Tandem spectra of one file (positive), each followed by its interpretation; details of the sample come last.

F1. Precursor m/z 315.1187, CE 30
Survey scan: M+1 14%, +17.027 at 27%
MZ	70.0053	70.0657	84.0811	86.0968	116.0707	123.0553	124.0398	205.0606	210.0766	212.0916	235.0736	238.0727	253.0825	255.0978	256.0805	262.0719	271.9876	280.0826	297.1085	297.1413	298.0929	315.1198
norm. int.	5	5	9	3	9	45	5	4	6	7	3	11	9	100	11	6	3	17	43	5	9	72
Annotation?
Ion formula probably C13H19N2O7+. RT 1.6 min.
Peak formulas, by exact mass: 315.1198 precursor; 298.0929 C13H16NO7+ (loss of NH3); 297.1085 C13H17N2O6+ (loss of H2O); 280.0826 C13H14NO6+ (loss of H2O + NH3); 262.0719 C13H12NO5+ (loss of 2 H2O + NH3); 256.0805 C11H14NO6+ (loss of C2H5NO); 255.0978 C11H15N2O5+ (loss of C2H4O2); 253.0825 C11H13N2O5+ (loss of C2H6O2); 212.0916 C10H14NO4+; 210.0766 C10H12NO4+; 205.0606 C10H9N2O3+; 124.0398 C6H6NO2+; 123.0553 C6H7N2O+; 116.0707 C5H10NO2+; 84.0811 C5H10N+; 70.0657 C4H8N+

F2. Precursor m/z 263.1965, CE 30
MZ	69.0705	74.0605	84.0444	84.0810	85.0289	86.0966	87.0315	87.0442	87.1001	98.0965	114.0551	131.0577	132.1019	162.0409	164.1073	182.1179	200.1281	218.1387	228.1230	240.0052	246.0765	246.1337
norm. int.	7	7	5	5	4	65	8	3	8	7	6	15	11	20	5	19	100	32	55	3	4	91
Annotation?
Ion formula C12H27N2O4+; adduct and structure open. RT 1.6 min.
Possible structures for C6H13NO2 [2M+H]+ (probability): Leucine, CC(C)CC(N)C(=O)O: 0.15; Isoleucine, CCC(C)C(N)C(=O)O: 0.10; Norleucine, CCCCC(N)C(=O)O: 0.08; other: 0.67
Peak formulas, by exact mass: 218.1387 C10H20NO4+ (loss of C2H7N); 200.1281 C10H18NO3+ (loss of C2H9NO); 182.1179 C10H16NO2+ (loss of C2H11NO2); 164.1073 C10H14NO+ (loss of C2H13NO3); 132.1019 C6H14NO2+; 114.0551 C5H8NO2+; 98.0965 C6H12N+; 86.0966 C5H12N+; 84.0810 C5H10N+; 84.0444 C4H6NO+; 74.0605 C3H8NO+; 69.0705 C5H9+

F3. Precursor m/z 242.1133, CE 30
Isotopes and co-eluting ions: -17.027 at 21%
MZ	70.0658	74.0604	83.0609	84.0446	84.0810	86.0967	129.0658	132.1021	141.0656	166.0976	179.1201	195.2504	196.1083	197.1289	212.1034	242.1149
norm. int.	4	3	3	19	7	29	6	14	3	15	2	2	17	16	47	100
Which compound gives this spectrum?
Ion formula C10H16N3O4+; adduct and structure open. Class: Carboxylic acids and derivatives. RT 1.7 min.
Peak formulas, by exact mass: 242.1149 precursor; 212.1034 C9H14N3O3+ (loss of CH2O); 196.1083 C9H14N3O2+ (loss of CH2O2); 166.0976 C8H12N3O+ (loss of C2H4O3); 141.0656 C6H9N2O2+; 132.1021 C6H14NO2+; 129.0658 C5H9N2O2+; 86.0967 C5H12N+; 84.0810 C5H10N+; 84.0446 C4H6NO+; 83.0609 C4H7N2+; 74.0604 C3H8NO+; 70.0658 C4H8N+

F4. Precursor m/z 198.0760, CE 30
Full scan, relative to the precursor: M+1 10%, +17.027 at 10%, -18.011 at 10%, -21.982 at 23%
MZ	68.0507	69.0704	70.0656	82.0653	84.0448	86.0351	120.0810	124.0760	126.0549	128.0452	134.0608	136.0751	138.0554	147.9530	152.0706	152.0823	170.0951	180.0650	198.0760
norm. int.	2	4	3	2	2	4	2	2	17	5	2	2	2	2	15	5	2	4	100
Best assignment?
Ion formula C9H12NO4+; adduct and structure open. RT 1.7 min.
Peak formulas, by exact mass: 198.0760 precursor; 180.0650 C9H10NO3+ (loss of H2O); 152.0706 C8H10NO2+ (loss of CH2O2); 138.0554 C7H8NO2+ (loss of C2H4O2); 136.0751 C8H10NO+ (loss of CH2O3); 134.0608 C8H8NO+ (loss of CH2O2 + H2O); 126.0549 C6H8NO2+ (loss of C3H4O2); 124.0760 C7H10NO+ (loss of C2H2O3); 120.0810 C8H10N+ (loss of CH2O4); 84.0448 C4H6NO+; 82.0653 C5H8N+; 70.0656 C4H8N+; 69.0704 C5H9+

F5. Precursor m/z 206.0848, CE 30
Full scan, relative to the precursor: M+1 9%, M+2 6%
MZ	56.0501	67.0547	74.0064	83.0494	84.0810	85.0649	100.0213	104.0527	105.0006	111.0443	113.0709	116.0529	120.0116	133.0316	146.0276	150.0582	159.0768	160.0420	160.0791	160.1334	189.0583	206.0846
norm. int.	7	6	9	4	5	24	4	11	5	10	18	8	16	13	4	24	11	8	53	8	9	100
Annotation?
Ion formula C8H16NO3S+; adduct and structure open. RT 1.7 min.
Peak formulas, by exact mass: 206.0846 precursor; 189.0583 C8H13O3S+ (loss of NH3); 160.0791 C7H14NOS+ (loss of CH2O2); 160.0420 C6H10NO2S+ (loss of C2H6O); 150.0582 C5H12NO2S+ (loss of C3H4O); 146.0276 C5H8NO2S+ (loss of C3H8O); 133.0316 C5H9O2S+ (loss of C3H7NO); 120.0116 C3H6NO2S+ (loss of C5H10O); 116.0529 C5H10NS+ (loss of C3H6O3); 111.0443 C6H7O2+ (loss of C2H9NOS); 105.0006 C3H5O2S+; 104.0527 C4H10NS+; 100.0213 C4H6NS+; 85.0649 C5H9O+; 84.0810 C5H10N+; 83.0494 C5H7O+; 74.0064 C2H4NS+; 67.0547 C5H7+; 56.0501 C3H6N+

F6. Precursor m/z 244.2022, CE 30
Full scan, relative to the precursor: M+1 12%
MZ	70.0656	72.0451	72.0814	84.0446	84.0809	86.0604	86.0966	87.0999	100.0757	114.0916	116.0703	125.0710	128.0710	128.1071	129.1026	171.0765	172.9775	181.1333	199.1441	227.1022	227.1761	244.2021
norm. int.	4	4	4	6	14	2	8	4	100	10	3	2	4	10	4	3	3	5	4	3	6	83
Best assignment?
C12H26N3O2+; most likely C12H25N3O2 as [M+H]+. No structure assigned. Class: Carboxylic acids and derivatives. RT 1.7 min.
Possible structures for C12H25N3O2 [M+H]+ (probability): CCC(=O)NCCCCNCCCNC(C)=O (in silico): 0.17; CCC(=O)NCCCNCCCCNC(C)=O (in silico): 0.04; other: 0.79
Peak formulas, by exact mass: 244.2021 precursor; 227.1761 C12H23N2O2+ (loss of NH3); 199.1441 C10H19N2O2+ (loss of C2H7N); 181.1333 C10H17N2O+ (loss of C2H9NO); 129.1026 C6H13N2O+; 128.1071 C7H14NO+; 114.0916 C6H12NO+; 100.0757 C5H10NO+; 86.0966 C5H12N+; 84.0809 C5H10N+; 84.0446 C4H6NO+; 72.0814 C4H10N+; 72.0451 C3H6NO+

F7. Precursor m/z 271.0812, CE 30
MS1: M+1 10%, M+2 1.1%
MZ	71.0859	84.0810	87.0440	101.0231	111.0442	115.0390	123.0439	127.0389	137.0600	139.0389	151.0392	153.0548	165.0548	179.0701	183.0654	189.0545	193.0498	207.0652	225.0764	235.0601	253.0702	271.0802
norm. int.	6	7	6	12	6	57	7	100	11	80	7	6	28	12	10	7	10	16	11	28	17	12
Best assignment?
Ion formula C12H15O7+; adduct and structure open. RT 1.7 min.
Peak formulas, by exact mass: 271.0802 precursor; 253.0702 C12H13O6+ (loss of H2O); 235.0601 C12H11O5+ (loss of 2 H2O); 225.0764 C11H13O5+ (loss of CH2O2); 207.0652 C11H11O4+ (loss of CH2O2 + H2O); 193.0498 C10H9O4+ (loss of C2H6O3); 189.0545 C11H9O3+ (loss of CH6O4); 183.0654 C9H11O4+ (loss of C3H4O3); 179.0701 C10H11O3+ (loss of C2H4O4); 165.0548 C9H9O3+; 153.0548 C8H9O3+; 151.0392 C8H7O3+; 139.0389 C7H7O3+; 137.0600 C8H9O2+; 127.0389 C6H7O3+; 123.0439 C7H7O2+; 115.0390 C5H7O3+; 111.0442 C6H7O2+; 101.0231 C4H5O3+; 87.0440 C4H7O2+; 71.0859 C5H11+

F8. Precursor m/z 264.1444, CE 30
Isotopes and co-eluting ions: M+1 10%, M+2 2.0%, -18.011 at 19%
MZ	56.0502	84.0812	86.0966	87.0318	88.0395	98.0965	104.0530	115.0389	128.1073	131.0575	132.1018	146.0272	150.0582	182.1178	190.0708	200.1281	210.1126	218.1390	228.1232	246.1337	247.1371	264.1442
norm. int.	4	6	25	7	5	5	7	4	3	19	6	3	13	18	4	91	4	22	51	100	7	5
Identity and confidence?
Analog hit: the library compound | CC(C)CC(NC(C=O)C(O)C(O)C(O)CO)C(=O)O | [M+H]+ | delta -30.0106 | -CH2O. Likely C11H21NO6, observed as [M+H]+. Treat the relationship as a lead only. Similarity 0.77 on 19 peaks. RT 1.8 min.
Peak formulas, by exact mass: 264.1442 precursor; 246.1337 C11H20NO5+ (loss of H2O); 228.1232 C11H18NO4+ (loss of 2 H2O); 218.1390 C10H20NO4+ (loss of CH2O2); 210.1126 C11H16NO3+ (loss of 3 H2O); 200.1281 C10H18NO3+ (loss of CH2O2 + H2O); 190.0708 C7H12NO5+ (loss of C4H10O); 182.1178 C10H16NO2+ (loss of CH6O4); 132.1018 C6H14NO2+; 128.1073 C7H14NO+; 98.0965 C6H12N+; 88.0395 C3H6NO2+; 86.0966 C5H12N+

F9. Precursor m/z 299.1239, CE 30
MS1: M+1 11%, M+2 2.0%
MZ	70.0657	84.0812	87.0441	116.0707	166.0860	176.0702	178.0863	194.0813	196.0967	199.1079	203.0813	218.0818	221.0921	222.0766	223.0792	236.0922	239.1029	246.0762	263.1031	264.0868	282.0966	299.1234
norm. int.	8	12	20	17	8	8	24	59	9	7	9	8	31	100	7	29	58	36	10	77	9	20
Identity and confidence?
Ion formula C13H19N2O6+; adduct and structure open. RT 1.8 min.
Peak formulas, by exact mass: 299.1234 precursor; 282.0966 C13H16NO6+ (loss of NH3); 264.0868 C13H14NO5+ (loss of H2O + NH3); 263.1031 C13H15N2O4+ (loss of 2 H2O); 246.0762 C13H12NO4+ (loss of 2 H2O + NH3); 239.1029 C11H15N2O4+ (loss of C2H4O2); 236.0922 C12H14NO4+ (loss of CH5NO2); 222.0766 C11H12NO4+ (loss of C2H7NO2); 221.0921 C11H13N2O3+ (loss of C2H6O3); 218.0818 C12H12NO3+ (loss of CH7NO3); 203.0813 C11H11N2O2+ (loss of C2H8O4); 199.1079 C9H15N2O3+; 196.0967 C10H14NO3+; 194.0813 C10H12NO3+; 178.0863 C10H12NO2+; 176.0702 C10H10NO2+; 166.0860 C9H12NO2+; 116.0707 C5H10NO2+; 87.0441 C4H7O2+; 84.0812 C5H10N+; 70.0657 C4H8N+

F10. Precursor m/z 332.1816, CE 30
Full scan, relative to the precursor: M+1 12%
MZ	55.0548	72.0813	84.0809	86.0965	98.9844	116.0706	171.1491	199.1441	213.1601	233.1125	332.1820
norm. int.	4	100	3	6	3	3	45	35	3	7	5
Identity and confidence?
C14H26N3O6+; most likely C14H25N3O6 as [M+H]+. No structure assigned. RT 1.8 min.
Possible structures for C14H25N3O6 [M+H]+ (probability): Val-Val-Asp, CC(C)C(N)C(=O)NC(C(=O)NC(CC(=O)O)C(=O)O)C(C)C: 0.48; other: 0.52
Peak formulas, by exact mass: 332.1820 precursor; 233.1125 C9H17N2O5+ (loss of C5H9NO); 199.1441 C10H19N2O2+; 171.1491 C9H19N2O+; 86.0965 C5H12N+; 72.0813 C4H10N+

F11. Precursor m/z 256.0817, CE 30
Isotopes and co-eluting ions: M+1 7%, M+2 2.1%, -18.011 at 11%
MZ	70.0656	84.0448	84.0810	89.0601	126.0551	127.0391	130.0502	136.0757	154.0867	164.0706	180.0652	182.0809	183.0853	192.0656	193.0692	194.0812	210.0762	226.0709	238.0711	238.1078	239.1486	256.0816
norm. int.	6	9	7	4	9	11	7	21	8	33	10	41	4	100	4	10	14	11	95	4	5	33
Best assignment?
Ion formula C11H14NO6+; adduct and structure open. RT 1.8 min.
Peak formulas, by exact mass: 256.0816 precursor; 238.0711 C11H12NO5+ (loss of H2O); 226.0709 C10H12NO5+ (loss of CH2O); 210.0762 C10H12NO4+ (loss of CH2O2); 194.0812 C10H12NO3+ (loss of CH2O3); 192.0656 C10H10NO3+ (loss of CH2O2 + H2O); 182.0809 C9H12NO3+ (loss of C2H2O3); 180.0652 C9H10NO3+ (loss of C2H4O3); 164.0706 C9H10NO2+ (loss of C2H4O4); 154.0867 C8H12NO2+; 136.0757 C8H10NO+; 130.0502 C5H8NO3+; 127.0391 C6H7O3+; 126.0551 C6H8NO2+; 89.0601 C4H9O2+; 84.0810 C5H10N+; 84.0448 C4H6NO+; 70.0656 C4H8N+

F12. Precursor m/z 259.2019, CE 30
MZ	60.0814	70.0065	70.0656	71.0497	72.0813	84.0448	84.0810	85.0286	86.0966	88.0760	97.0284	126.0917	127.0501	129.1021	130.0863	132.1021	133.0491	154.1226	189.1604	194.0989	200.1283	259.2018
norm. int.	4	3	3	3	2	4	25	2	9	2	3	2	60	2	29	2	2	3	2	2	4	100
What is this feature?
Ion formula C13H27N2O3+; adduct and structure open. RT 1.9 min.
Peak formulas, by exact mass: 259.2018 precursor; 200.1283 C10H18NO3+ (loss of C3H9N); 154.1226 C9H16NO+; 130.0863 C6H12NO2+; 129.1021 C6H13N2O+; 127.0501 C5H7N2O2+; 97.0284 C5H5O2+; 86.0966 C5H12N+; 84.0810 C5H10N+; 84.0448 C4H6NO+; 71.0497 C4H7O+; 70.0656 C4H8N+; 60.0814 C3H10N+

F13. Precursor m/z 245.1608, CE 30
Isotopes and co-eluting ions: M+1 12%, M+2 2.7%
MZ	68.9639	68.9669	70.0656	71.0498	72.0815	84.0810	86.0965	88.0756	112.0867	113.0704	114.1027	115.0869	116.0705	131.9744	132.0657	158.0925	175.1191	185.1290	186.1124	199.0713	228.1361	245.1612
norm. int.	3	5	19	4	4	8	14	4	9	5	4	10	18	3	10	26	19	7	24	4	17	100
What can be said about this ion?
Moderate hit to C4:0 N-Acyl Arginine, CCCC(=O)NC(CCCN=C(N)N)C(=O)O; C10H20N4O3 as [M+H]+. The formula is firmer than the structure. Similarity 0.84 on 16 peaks. RT 2.1 min.
Peak formulas, by exact mass: 245.1612 precursor; 186.1124 C9H16NO3+ (loss of CH5N3); 185.1290 C9H17N2O2+ (loss of CH4N2O); 175.1191 C6H15N4O2+ (loss of C4H6O); 158.0925 C6H12N3O2+ (loss of C4H9NO); 116.0705 C5H10NO2+; 115.0869 C5H11N2O+; 114.1027 C5H12N3+; 113.0704 C5H9N2O+; 112.0867 C5H10N3+; 88.0756 C4H10NO+; 72.0815 C4H10N+; 71.0498 C4H7O+; 70.0656 C4H8N+

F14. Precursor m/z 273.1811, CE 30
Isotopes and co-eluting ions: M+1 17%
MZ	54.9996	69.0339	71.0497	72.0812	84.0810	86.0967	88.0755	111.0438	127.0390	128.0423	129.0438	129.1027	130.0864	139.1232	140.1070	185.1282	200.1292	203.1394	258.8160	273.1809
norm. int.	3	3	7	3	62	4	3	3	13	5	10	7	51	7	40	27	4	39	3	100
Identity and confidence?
C13H25N2O4+; most likely C13H24N2O4 as [M+H]+. No structure assigned. RT 2.3 min.
Possible structures for C13H24N2O4 [M+H]+ (probability): CCCC(=O)NC(CCCCNC(=O)CC)C(=O)O (in silico): 0.12; CCCC(=O)NCCCCC(NC(=O)CC)C(=O)O (in silico): 0.07; other: 0.81
Peak formulas, by exact mass: 273.1809 precursor; 203.1394 C9H19N2O3+ (loss of C4H6O); 185.1282 C9H17N2O2+ (loss of C4H8O2); 140.1070 C8H14NO+; 139.1232 C8H15N2+; 130.0864 C6H12NO2+; 129.1027 C6H13N2O+; 129.0438 C8H5N2+; 127.0390 C6H7O3+; 111.0438 C6H7O2+; 88.0755 C4H10NO+; 86.0967 C5H12N+; 84.0810 C5H10N+; 72.0812 C4H10N+; 71.0497 C4H7O+; 69.0339 C4H5O+

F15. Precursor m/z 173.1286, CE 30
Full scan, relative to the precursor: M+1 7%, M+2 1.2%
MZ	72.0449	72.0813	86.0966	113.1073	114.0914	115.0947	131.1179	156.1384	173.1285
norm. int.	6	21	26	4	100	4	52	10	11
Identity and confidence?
C8H17N2O2+; most likely C8H16N2O2 as [M+H]+. No structure assigned. Class: Carboxylic acids and derivatives. RT 2.3 min.
Possible structures for C8H16N2O2 [M+H]+ (probability): N-(4-acetamidobutyl)acetamide, CC(=O)NCCCCNC(C)=O: 0.30; N-(5-formamidopentyl)acetamide, CC(=O)NCCCCCNC=O (in silico): 0.03; other: 0.67
Peak formulas, by exact mass: 173.1285 precursor; 131.1179 C6H15N2O+ (loss of C2H2O); 114.0914 C6H12NO+ (loss of C2H5NO); 113.1073 C6H13N2+ (loss of C2H4O2); 86.0966 C5H12N+ (loss of C3H5NO2); 72.0813 C4H10N+; 72.0449 C3H6NO+

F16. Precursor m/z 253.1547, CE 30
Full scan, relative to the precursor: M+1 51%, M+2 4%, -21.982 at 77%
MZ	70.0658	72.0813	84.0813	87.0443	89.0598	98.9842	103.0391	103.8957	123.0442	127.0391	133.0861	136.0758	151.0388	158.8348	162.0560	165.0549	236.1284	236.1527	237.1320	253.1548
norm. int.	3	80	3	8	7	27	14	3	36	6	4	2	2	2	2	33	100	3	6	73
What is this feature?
Not annotated. RT 2.4 min.

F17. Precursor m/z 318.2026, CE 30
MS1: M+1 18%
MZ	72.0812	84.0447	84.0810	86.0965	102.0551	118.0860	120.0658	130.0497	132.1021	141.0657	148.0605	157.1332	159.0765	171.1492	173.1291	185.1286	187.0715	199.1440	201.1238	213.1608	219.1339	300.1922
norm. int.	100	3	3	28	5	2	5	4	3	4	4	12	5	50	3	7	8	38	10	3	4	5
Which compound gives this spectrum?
C14H28N3O5+; most likely C14H27N3O5 as [M+H]+. No structure assigned. RT 2.4 min.
Peak formulas, by exact mass: 300.1922 C14H26N3O4+ (loss of H2O); 219.1339 C9H19N2O4+ (loss of C5H9NO); 201.1238 C9H17N2O3+; 199.1440 C10H19N2O2+; 187.0715 C7H11N2O4+; 185.1286 C9H17N2O2+; 171.1492 C9H19N2O+; 159.0765 C6H11N2O3+; 157.1332 C8H17N2O+; 120.0658 C4H10NO3+; 102.0551 C4H8NO2+; 86.0965 C5H12N+; 72.0812 C4H10N+

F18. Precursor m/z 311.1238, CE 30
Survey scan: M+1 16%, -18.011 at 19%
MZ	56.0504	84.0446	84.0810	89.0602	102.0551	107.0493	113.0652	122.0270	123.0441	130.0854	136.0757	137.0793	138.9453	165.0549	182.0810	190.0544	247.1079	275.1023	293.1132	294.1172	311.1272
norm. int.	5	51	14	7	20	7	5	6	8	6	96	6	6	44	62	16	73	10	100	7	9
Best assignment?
C14H18N2O6, [M+H]+: alpha-Glutamyl-Tyrosine or an isomer (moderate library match). NC(CCC(=O)O)C(=O)NC(Cc1ccc(O)cc1)C(=O)O. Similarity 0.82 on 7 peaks. RT 2.4 min.
Peak formulas, by exact mass: 311.1272 precursor; 293.1132 C14H17N2O5+ (loss of H2O); 247.1079 C13H15N2O3+ (loss of CH2O2 + H2O); 182.0810 C9H12NO3+; 165.0549 C9H9O3+; 136.0757 C8H10NO+; 102.0551 C4H8NO2+; 84.0446 C4H6NO+

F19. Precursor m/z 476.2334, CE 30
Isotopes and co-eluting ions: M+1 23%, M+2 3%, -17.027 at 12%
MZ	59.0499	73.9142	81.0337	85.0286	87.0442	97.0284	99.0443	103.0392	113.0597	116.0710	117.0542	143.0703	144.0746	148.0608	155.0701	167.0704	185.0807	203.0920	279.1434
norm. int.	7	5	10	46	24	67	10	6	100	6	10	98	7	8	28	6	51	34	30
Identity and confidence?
Ion formula C18H38NO13+; adduct and structure open. RT 2.4 min.
Peak formulas, by exact mass: 279.1434 C12H23O7+; 203.0920 C9H15O5+; 185.0807 C9H13O4+; 167.0704 C9H11O3+; 155.0701 C8H11O3+; 143.0703 C7H11O3+; 117.0542 C5H9O3+; 113.0597 C6H9O2+; 103.0392 C4H7O3+; 99.0443 C5H7O2+; 97.0284 C5H5O2+; 87.0442 C4H7O2+; 85.0286 C4H5O2+; 81.0337 C5H5O+; 59.0499 C3H7O+

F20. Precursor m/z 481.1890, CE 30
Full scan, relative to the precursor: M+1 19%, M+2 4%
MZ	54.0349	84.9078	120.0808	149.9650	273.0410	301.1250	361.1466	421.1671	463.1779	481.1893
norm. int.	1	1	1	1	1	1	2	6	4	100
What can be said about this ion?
Formula C23H27F3N4O2S ([M+H]+), rings plus double bonds: 11. No structure assigned. RT 2.5 min.
Peak formulas, by exact mass: 481.1893 precursor; 463.1779 C23H26F3N4OS+ (loss of H2O); 421.1671 C21H24F3N4S+ (loss of C2H4O2); 273.0410 C10H8F3N4S+; 120.0808 C8H10N+

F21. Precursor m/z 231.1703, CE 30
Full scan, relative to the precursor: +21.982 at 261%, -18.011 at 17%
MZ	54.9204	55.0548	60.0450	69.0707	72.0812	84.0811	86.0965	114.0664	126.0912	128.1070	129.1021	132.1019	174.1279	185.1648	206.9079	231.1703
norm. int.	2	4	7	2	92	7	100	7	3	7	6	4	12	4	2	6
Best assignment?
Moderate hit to ValylIsoleucine, CCC(C)C(NC(=O)C(N)C(C)C)C(=O)O; C11H22N2O3 as [M+H]+. The formula is firmer than the structure. The isomer Leucylvaline (CC(C)CC(N)C(=O)NC(C(=O)O)C(C)C) fits about as well. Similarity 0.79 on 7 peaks. RT 2.6 min.
Peak formulas, by exact mass: 231.1703 precursor; 185.1648 C10H21N2O+ (loss of CH2O2); 132.1019 C6H14NO2+ (loss of C5H9NO); 129.1021 C6H13N2O+; 86.0965 C5H12N+; 84.0811 C5H10N+; 72.0812 C4H10N+; 55.0548 C4H7+

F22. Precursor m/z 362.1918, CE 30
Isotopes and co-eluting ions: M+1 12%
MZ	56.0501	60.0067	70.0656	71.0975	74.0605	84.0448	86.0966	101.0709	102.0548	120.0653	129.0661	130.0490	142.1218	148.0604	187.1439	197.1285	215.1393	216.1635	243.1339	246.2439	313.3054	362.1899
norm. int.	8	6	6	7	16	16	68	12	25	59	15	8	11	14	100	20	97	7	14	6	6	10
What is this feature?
C15H28N3O7+; most likely C15H27N3O7 as [M+H]+. No structure assigned. RT 2.7 min.
Possible structures for C15H27N3O7 [M+H]+ (probability): Leu-Thr-Glu, CC(C)CC(N)C(=O)NC(C(=O)NC(CCC(=O)O)C(=O)O)C(C)O: 0.12; Ile-Thr-Glu, CCC(C)C(N)C(=O)NC(C(=O)NC(CCC(=O)O)C(=O)O)C(C)O: 0.09; other: 0.79
Peak formulas, by exact mass: 362.1899 precursor; 243.1339 C11H19N2O4+; 215.1393 C10H19N2O3+; 197.1285 C10H17N2O2+; 187.1439 C9H19N2O2+; 148.0604 C5H10NO4+; 142.1218 C8H16NO+; 130.0490 C5H8NO3+; 129.0661 C5H9N2O2+; 120.0653 C4H10NO3+; 102.0548 C4H8NO2+; 101.0709 C4H9N2O+; 86.0966 C5H12N+; 84.0448 C4H6NO+; 74.0605 C3H8NO+; 70.0656 C4H8N+; 56.0501 C3H6N+

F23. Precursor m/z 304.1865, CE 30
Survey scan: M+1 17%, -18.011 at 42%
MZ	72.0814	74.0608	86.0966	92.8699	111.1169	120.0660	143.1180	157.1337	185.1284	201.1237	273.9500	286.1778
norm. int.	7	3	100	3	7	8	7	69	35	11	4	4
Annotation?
C13H26N3O5+; most likely C13H25N3O5 as [M+H]+. No structure assigned. RT 2.7 min.
Peak formulas, by exact mass: 201.1237 C9H17N2O3+; 185.1284 C9H17N2O2+; 157.1337 C8H17N2O+; 143.1180 C7H15N2O+; 120.0660 C4H10NO3+; 111.1169 C8H15+; 86.0966 C5H12N+; 72.0814 C4H10N+

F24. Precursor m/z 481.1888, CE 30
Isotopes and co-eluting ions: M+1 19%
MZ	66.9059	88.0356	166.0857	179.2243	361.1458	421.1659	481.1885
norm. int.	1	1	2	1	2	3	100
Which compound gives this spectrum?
No confident match or formula. RT 2.8 min.

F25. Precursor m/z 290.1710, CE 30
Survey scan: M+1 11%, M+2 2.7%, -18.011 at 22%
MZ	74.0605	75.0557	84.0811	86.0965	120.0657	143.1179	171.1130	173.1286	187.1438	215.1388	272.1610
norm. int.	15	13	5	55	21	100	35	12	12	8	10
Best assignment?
C12H24N3O5+; most likely C12H23N3O5 as [M+H]+. No structure assigned. RT 2.9 min.
Possible structures for C12H23N3O5 [M+H]+ (probability): Gly-Ile-Thr, CCC(C)C(NC(=O)CN)C(=O)NC(C(=O)O)C(C)O: 0.23; Gly-Leu-Thr, CC(C)CC(NC(=O)CN)C(=O)NC(C(=O)O)C(C)O: 0.05; other: 0.72
Peak formulas, by exact mass: 272.1610 C12H22N3O4+ (loss of H2O); 215.1388 C10H19N2O3+ (loss of C2H5NO2); 187.1438 C9H19N2O2+; 173.1286 C8H17N2O2+; 171.1130 C8H15N2O2+; 143.1179 C7H15N2O+; 120.0657 C4H10NO3+; 86.0965 C5H12N+; 84.0811 C5H10N+; 75.0557 C2H7N2O+; 74.0605 C3H8NO+

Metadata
Acquired on: Thermo Scientific Q Exactive Plus
Accession: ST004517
